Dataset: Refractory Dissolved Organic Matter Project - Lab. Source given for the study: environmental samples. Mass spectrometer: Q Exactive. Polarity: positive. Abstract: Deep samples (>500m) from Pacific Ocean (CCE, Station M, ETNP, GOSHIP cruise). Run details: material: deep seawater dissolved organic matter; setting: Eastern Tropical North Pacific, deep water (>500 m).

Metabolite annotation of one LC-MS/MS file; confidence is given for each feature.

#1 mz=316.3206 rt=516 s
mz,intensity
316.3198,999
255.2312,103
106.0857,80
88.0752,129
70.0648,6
Composition C19H42NO2+; not identified further. Confidence 0.99.

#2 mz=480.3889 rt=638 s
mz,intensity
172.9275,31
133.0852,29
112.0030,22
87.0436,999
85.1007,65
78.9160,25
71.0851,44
Formula only (level 4): ion C25H54NO7+; adduct uncertain.
Assigned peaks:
71.0851 C5H11+
85.1007 C6H13+
87.0436 C4H7O2+

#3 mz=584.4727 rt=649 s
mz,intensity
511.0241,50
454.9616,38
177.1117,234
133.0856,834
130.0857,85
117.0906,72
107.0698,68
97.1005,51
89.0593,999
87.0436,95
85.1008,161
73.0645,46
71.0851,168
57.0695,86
Composition C30H66NO9+; not identified further. Confidence 0.97.
Assigned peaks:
57.0695 C4H9+
71.0851 C5H11+
73.0645 C4H9O+
85.1008 C6H13+
87.0436 C4H7O2+
89.0593 C4H9O2+
97.1005 C7H13+
107.0698 C4H11O3+
117.0906 C6H13O2+
133.0856 C6H13O3+
177.1117 C8H17O4+

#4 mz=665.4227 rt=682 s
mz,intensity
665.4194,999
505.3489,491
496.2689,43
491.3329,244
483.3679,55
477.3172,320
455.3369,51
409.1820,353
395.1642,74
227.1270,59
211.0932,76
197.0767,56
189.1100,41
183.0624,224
Ion C35H62NaO10+, likely [M+Na]+ of C35H62O10; structure open. Confidence 0.96.
Assigned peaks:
183.0624 C7H12NaO4+
211.0932 C9H16NaO4+
227.1270 C12H19O4+
409.1820 C19H30NaO8+
455.3369 C26H47O6+
477.3172 C26H46NaO6+
483.3679 C28H51O6+
491.3329 C27H48NaO6+
665.4194 C35H62NaO10+ (precursor)

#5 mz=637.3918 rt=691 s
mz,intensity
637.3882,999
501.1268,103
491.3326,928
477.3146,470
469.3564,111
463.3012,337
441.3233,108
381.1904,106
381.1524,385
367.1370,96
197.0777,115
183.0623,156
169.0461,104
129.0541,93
Ion C33H58NaO10+, likely [M+Na]+ of C33H58O10; structure open. Confidence 0.96.
Candidates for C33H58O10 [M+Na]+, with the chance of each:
19% CCCCCCCCCCCCCCCC(=O)OCC(COC(=O)CCCCC(=O)OC)OC(=O)CCCCC(=O)OC
81% other
Assigned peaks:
129.0541 C6H9O3+
169.0461 C6H10NaO4+
183.0623 C7H12NaO4+
197.0777 C8H14NaO4+
381.1904 C20H29O7+
463.3012 C25H44NaO6+
491.3326 C27H48NaO6+
637.3882 C33H58NaO10+ (precursor)

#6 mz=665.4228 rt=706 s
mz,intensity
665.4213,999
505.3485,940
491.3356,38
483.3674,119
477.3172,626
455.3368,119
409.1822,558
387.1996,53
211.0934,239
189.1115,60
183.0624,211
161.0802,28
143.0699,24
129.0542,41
Ion C35H62NaO10+, likely [M+Na]+ of C35H62O10; structure open. Confidence 0.99.
Assigned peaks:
129.0542 C6H9O3+
183.0624 C7H12NaO4+
189.1115 C9H17O4+
211.0934 C9H16NaO4+
387.1996 C19H31O8+
409.1822 C19H30NaO8+
455.3368 C26H47O6+
477.3172 C26H46NaO6+
483.3674 C28H51O6+
491.3356 C29H47O6+
665.4213 C35H62NaO10+ (precursor)

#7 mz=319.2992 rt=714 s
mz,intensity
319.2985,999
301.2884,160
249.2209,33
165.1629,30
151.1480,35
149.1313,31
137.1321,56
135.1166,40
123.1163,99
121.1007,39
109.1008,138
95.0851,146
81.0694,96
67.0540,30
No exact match. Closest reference: FA 18:2 ([M+H-H2O]+ 263.2369), shifted by +56.0626 (+C4H8). Ion formula C22H39O+. Probably C4H8 more (longer chain); the site is not known. The formula is firmer than the structure.
Assigned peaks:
81.0694 C6H9+
95.0851 C7H11+
109.1008 C8H13+
121.1007 C9H13+
123.1163 C9H15+
135.1166 C10H15+
137.1321 C10H17+
149.1313 C11H17+
151.1480 C11H19+
165.1629 C12H21+
301.2884 C22H37+ loss of H2O
319.2985 C22H39O+ (precursor)
